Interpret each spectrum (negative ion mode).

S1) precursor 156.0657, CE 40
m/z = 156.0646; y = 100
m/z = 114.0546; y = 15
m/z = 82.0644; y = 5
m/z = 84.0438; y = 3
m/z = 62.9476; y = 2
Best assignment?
Peaks explained: 114.0546 C5H8NO2-, 84.0438 C4H6NO-, 82.0644 C5H8N-. The ion is C7H10NO3-. Likely class: Carboxylic acids and derivatives. May be an in-source fragment. Eluted at 130 s.

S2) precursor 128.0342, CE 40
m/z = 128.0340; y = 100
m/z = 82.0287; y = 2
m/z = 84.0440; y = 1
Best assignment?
The ion is C5H6NO3-. Likely class: Carboxylic acids and derivatives. Eluted at 131 s.

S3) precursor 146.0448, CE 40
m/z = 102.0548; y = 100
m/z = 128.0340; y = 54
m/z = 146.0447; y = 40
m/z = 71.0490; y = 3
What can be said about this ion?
[M-H]- of C5H9NO4: glutamic acid, NC(CCC(=O)O)C(=O)O. Likely class: Carboxylic acids and derivatives. Eluted at 131 s.
Structure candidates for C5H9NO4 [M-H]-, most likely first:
glutamic acid, NC(CCC(=O)O)C(=O)O, p=0.96
not listed, p=0.04

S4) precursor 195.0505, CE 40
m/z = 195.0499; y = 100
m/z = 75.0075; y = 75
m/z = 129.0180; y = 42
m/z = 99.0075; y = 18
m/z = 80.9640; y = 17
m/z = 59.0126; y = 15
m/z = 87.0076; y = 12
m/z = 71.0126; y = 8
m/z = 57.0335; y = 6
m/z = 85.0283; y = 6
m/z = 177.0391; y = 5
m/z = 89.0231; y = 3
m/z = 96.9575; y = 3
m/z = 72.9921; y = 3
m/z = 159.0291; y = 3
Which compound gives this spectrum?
Level 3: C6H12O7 | [M-H]- | Gluconic acid or isomer | O=C(O)C(O)C(O)C(O)C(O)CO. Compound class: Organic oxygen compounds / Organooxygen compounds. Eluted at 131 s.

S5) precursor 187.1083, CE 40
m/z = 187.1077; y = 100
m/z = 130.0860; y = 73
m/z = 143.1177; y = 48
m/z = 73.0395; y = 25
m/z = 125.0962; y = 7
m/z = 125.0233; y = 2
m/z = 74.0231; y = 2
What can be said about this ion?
The ion is C8H15N2O3-. Likely class: Carboxylic acids and derivatives. Eluted at 131 s.

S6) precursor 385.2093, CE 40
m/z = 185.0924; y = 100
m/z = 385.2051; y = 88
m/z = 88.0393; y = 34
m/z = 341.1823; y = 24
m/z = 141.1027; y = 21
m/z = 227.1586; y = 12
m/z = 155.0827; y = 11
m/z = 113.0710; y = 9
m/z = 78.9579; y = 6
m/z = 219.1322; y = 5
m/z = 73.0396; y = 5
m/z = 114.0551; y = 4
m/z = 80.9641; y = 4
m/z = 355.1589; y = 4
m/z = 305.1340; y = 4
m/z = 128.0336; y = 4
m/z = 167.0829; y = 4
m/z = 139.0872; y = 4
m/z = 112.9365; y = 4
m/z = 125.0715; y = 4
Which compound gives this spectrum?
Ion C17H29N4O6-, likely [M-H]- of C17H30N4O6; structure open. Eluted at 131 s.
Structure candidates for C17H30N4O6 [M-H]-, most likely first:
CC(NC(=O)C1CCCN1C(=O)C(NC(=O)C(N)C(C)C)C(C)O)C(=O)O (in silico), p=0.14
CC(NC(=O)C1CCCN1C(=O)C(NC(=O)C(N)C(C)O)C(C)C)C(=O)O (in silico), p=0.05
not listed, p=0.81

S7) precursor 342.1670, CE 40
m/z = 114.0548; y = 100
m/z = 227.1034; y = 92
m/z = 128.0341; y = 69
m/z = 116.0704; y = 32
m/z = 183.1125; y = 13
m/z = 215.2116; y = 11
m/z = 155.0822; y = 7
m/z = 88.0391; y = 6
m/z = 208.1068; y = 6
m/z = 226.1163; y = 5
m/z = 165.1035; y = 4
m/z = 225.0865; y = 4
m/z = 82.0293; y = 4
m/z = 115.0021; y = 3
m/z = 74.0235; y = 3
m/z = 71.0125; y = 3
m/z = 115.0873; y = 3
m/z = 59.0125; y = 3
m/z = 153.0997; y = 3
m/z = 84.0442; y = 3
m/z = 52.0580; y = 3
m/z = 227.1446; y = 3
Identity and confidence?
The ion is C15H24N3O6-. Likely class: Carboxylic acids and derivatives. Eluted at 131 s.

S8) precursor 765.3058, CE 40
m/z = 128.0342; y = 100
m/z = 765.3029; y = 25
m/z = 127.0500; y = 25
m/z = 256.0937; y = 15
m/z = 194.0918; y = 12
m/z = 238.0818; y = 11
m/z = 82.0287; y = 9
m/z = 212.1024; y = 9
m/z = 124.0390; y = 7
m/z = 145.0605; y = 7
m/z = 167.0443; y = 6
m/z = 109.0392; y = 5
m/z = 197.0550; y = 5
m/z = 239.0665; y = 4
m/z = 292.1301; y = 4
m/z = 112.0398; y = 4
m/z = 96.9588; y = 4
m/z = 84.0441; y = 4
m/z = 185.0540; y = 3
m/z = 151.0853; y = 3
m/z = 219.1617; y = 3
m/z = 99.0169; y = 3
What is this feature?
No annotation. Eluted at 131 s.

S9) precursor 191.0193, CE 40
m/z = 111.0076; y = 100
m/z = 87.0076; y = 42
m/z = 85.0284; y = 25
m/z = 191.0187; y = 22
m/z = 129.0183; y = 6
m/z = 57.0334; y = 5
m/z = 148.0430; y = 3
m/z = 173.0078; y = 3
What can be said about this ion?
[M-H]-, C6H8O7, O=C(O)CC(O)(CC(=O)O)C(=O)O, Citric acid [level 2]. Belongs to Organic acids and derivatives / Carboxylic acids and derivatives. Eluted at 132 s.

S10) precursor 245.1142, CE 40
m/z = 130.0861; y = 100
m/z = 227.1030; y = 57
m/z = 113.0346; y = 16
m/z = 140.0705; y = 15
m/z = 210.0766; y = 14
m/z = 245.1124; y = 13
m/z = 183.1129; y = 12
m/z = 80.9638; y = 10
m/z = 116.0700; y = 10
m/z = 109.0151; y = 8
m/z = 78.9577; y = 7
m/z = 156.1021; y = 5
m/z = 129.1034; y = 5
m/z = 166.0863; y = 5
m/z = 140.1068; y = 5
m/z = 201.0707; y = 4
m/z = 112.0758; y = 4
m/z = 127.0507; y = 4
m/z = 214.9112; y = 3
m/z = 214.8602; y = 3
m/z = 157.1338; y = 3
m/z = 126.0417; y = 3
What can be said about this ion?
Ion C10H17N2O5-, likely [M-H]- of C10H18N2O5; structure open. Likely class: Carboxylic acids and derivatives. Eluted at 132 s.
Structure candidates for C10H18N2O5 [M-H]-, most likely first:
Asp-Ile, CCC(C)C(NC(=O)C(N)CC(=O)O)C(=O)O, p=0.15
not listed, p=0.85

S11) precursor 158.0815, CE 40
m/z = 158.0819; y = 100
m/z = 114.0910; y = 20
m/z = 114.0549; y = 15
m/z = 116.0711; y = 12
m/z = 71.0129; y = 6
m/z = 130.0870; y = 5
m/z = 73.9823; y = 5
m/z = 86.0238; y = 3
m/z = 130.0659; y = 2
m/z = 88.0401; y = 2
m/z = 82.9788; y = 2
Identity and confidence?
The ion is C7H12NO3-. Eluted at 132 s.

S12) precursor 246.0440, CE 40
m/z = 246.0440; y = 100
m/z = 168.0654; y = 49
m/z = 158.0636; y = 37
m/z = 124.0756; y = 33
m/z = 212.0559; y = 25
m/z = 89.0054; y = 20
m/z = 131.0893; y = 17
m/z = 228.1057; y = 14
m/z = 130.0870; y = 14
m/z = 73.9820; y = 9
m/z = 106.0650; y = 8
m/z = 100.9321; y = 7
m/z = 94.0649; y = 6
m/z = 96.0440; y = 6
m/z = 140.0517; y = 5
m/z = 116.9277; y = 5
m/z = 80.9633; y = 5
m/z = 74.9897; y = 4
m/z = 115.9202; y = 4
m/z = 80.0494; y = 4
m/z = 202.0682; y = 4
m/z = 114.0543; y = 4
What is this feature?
Ion C9H12NO5S-, likely [M-H]- of C9H13NO5S; structure open. Eluted at 132 s.
